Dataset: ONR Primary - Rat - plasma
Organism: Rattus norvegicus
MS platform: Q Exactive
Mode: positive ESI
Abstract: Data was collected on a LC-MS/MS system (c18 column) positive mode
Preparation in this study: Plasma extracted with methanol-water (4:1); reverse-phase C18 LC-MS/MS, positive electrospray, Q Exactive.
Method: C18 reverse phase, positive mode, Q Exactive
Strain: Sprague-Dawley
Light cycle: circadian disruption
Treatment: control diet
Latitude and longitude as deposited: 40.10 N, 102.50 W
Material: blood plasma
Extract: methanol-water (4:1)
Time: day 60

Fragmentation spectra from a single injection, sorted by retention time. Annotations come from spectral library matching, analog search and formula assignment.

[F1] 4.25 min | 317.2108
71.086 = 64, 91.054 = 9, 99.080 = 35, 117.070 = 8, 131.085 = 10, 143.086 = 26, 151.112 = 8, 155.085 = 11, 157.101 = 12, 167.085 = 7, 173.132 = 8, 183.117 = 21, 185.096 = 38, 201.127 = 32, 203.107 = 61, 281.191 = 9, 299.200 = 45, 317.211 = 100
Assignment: Composition C20H29O3+; not identified further. (p = 1.00).
Peak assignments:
  71.086: C5H11+
  91.054: C7H7+
  99.080: C6H11O+
  117.070: C9H9+
  131.085: C10H11+
  143.086: C11H11+
  151.112: C10H15O+
  155.085: C12H11+
  157.101: C12H13+
  167.085: C13H11+
  173.132: C13H17+
  183.117: C14H15+
  185.096: C13H13O+
  201.127: C14H17O+
  203.107: C13H15O2+
  281.191: C20H25O+
  299.200: C20H27O2+
  317.211: C20H29O3+ (precursor)

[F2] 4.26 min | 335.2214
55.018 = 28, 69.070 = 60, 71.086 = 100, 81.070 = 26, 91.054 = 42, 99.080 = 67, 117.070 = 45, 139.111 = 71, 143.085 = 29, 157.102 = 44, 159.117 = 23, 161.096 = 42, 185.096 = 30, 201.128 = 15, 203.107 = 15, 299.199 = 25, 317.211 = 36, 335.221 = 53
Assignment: Composition C20H31O4+; not identified further. (p = 1.00).
Peak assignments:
  55.018: C3H3O+
  69.070: C5H9+
  71.086: C5H11+
  81.070: C6H9+
  91.054: C7H7+
  99.080: C6H11O+
  117.070: C9H9+
  139.111: C9H15O+
  143.085: C11H11+
  157.102: C12H13+
  159.117: C12H15+
  161.096: C11H13O+
  201.128: C14H17O+
  203.107: C13H15O2+
  317.211: C20H29O3+
  335.221: C20H31O4+ (precursor)

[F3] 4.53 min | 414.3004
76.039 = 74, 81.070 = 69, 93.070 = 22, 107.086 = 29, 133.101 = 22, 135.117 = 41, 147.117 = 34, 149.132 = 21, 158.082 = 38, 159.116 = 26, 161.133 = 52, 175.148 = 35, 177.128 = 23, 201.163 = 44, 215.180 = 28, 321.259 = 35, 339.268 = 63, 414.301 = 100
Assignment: Glycoursodeoxycholic acid, C26H43NO5, [M+H-2H2O]+, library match (level 2). SMILES CC(CCC(=O)NCC(=O)O)C1CCC2C3C(O)CC4CC(O)CCC4(C)C3CCC12C. Compound class: Steroids and steroid derivatives.
Peak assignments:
  76.039: C2H6NO2+
  81.070: C6H9+
  93.070: C7H9+
  107.086: C8H11+
  133.101: C10H13+
  135.117: C10H15+
  147.117: C11H15+
  149.132: C11H17+
  158.082: C7H12NO3+ (piece *C(C)CCC(=O)NCC(=O)O)
  159.116: C12H15+
  161.133: C12H17+
  175.148: C13H19+
  177.128: C12H17O+
  201.163: C15H21+
  215.180: C16H23+
  321.259: C24H33+
  339.268: C24H35O+
  414.301: C26H40NO3+ (precursor)

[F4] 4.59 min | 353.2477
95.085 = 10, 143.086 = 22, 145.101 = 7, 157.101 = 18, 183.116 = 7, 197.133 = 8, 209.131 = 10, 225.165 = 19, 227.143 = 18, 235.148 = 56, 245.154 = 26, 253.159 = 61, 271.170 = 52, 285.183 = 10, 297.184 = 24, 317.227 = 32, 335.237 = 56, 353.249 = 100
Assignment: Composition C24H33O2+; not identified further. Class: Steroids and steroid derivatives. (p = 0.99).
Peak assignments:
  95.085: C7H11+
  143.086: C11H11+
  145.101: C11H13+
  157.101: C12H13+
  183.116: C14H15+
  197.133: C15H17+
  225.165: C17H21+
  227.143: C16H19O+
  235.148: C18H19+
  245.154: C16H21O2+
  253.159: C18H21O+
  271.170: C18H23O2+
  297.184: C20H25O2+
  317.227: C24H29+
  335.237: C24H31O+
  353.249: C24H33O2+ (precursor)

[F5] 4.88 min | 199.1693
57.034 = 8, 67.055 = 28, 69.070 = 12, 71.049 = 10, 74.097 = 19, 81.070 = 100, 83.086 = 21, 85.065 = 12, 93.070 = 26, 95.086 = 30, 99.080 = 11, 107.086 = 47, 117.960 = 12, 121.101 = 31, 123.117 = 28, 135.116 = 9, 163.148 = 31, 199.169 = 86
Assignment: Composition C12H23O2+; not identified further. (p = 1.00).
Peak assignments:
  57.034: C3H5O+
  67.055: C5H7+
  69.070: C5H9+
  71.049: C4H7O+
  81.070: C6H9+
  83.086: C6H11+
  85.065: C5H9O+
  93.070: C7H9+
  95.086: C7H11+
  99.080: C6H11O+
  107.086: C8H11+
  121.101: C9H13+
  123.117: C9H15+
  135.116: C10H15+
  163.148: C12H19+
  199.169: C12H23O2+ (precursor)

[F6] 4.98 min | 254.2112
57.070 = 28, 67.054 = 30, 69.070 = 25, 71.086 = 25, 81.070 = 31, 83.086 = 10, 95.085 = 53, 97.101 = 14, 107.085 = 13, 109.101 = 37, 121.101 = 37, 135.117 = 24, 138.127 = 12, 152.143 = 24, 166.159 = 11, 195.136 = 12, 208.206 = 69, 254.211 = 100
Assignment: Composition C15H28NO2+; not identified further. (p = 1.00).
Peak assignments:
  57.070: C4H9+
  67.054: C5H7+
  69.070: C5H9+
  71.086: C5H11+
  81.070: C6H9+
  83.086: C6H11+
  95.085: C7H11+
  97.101: C7H13+
  107.085: C8H11+
  109.101: C8H13+
  121.101: C9H13+
  135.117: C10H15+
  138.127: C9H16N+
  152.143: C10H18N+
  166.159: C11H20N+
  208.206: C14H26N+
  254.211: C15H28NO2+ (precursor)

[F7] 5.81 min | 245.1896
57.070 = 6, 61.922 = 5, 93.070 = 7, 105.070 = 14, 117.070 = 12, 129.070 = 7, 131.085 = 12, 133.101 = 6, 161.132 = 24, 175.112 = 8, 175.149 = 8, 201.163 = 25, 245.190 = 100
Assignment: Composition C17H25O+; not identified further. (p = 1.00).
Peak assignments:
  57.070: C4H9+
  93.070: C7H9+
  105.070: C8H9+
  117.070: C9H9+
  129.070: C10H9+
  131.085: C10H11+
  133.101: C10H13+
  161.132: C12H17+
  175.112: C12H15O+
  201.163: C15H21+
  245.190: C17H25O+ (precursor)

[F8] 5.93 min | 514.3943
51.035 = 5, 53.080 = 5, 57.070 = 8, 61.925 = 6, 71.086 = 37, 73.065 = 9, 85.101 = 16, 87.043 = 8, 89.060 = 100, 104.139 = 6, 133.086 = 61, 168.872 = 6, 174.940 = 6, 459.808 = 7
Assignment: Likely formula C25H52O9 ([M+NH4]+, ion C25H56NO9+). Class: Organooxygen compounds. (p = 0.94).
Ranked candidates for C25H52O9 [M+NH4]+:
  0.46 CCCCCCCCCOCCOCCOCCOCCOCCOCCOCCOCCO
  0.03 CC(C)CCCCCCOCCOCCOCCOCCOCCOCCOCCOCCO (in silico)
  0.51 other
Peak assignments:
  57.070: C4H9+
  71.086: C5H11+
  73.065: C4H9O+
  85.101: C6H13+
  87.043: C4H7O2+
  89.060: C4H9O2+
  133.086: C6H13O3+

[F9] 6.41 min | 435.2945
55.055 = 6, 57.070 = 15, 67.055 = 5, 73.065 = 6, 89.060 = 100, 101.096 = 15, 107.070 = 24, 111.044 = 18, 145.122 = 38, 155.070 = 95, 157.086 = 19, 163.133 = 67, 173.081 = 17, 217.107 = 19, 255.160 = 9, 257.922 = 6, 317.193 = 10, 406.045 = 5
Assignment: C22H42O8, seen as [M+H]+. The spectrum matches Bis[2-(2-butoxyethoxy)ethyl] hexandioate, CCCCOCCOCCOC(=O)CCCCC(=O)OCCOCCOCCCC (MSI level 2).
Peak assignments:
  55.055: C4H7+
  57.070: C4H9+ (piece *CCCC)
  67.055: C5H7+
  73.065: C4H9O+ (piece *OCCCC)
  89.060: C4H9O2+
  101.096: C6H13O+ (piece *CCOCCCC)
  107.070: C4H11O3+
  111.044: C6H7O2+
  145.122: C8H17O2+ (piece *CCOCCOCCCC)
  155.070: C8H11O3+
  157.086: C8H13O3+
  163.133: C8H19O3+ (piece *OCCOCCOCCCC)
  173.081: C8H13O4+
  217.107: C10H17O5+

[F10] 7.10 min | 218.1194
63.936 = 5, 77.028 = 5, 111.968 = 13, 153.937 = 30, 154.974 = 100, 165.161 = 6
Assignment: Unknown.

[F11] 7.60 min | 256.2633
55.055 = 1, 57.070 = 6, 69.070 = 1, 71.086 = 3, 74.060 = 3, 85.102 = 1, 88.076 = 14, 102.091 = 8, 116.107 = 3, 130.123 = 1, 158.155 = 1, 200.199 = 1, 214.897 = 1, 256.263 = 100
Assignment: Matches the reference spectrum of Palmitamide. Formula C16H33NO, ion [M+H]+, structure C(CCCCCCCCCCCC)CCC(N)=O. The spectrum does not place double bonds or branches. Class: Lipids and lipid-like molecules / Fatty Acyls.
Peak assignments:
  55.055: C4H7+
  57.070: C4H9+
  69.070: C5H9+
  71.086: C5H11+
  74.060: C3H8NO+
  85.102: C6H13+
  88.076: C4H10NO+
  102.091: C5H12NO+
  116.107: C6H14NO+
  130.123: C7H16NO+
  256.263: C16H34NO+ (precursor)

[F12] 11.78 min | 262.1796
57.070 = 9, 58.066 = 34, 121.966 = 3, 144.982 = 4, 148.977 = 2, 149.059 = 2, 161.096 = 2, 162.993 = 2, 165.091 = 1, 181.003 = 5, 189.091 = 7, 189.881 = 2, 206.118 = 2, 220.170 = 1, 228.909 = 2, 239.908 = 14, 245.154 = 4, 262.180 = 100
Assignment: Composition C16H24NO2+; not identified further. (p = 1.00).
Peak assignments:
  57.070: C4H9+
  58.066: C3H8N+
  149.059: C9H9O2+
  161.096: C11H13O+
  189.091: C12H13O2+
  206.118: C12H16NO2+
  245.154: C16H21O2+
  262.180: C16H24NO2+ (precursor)
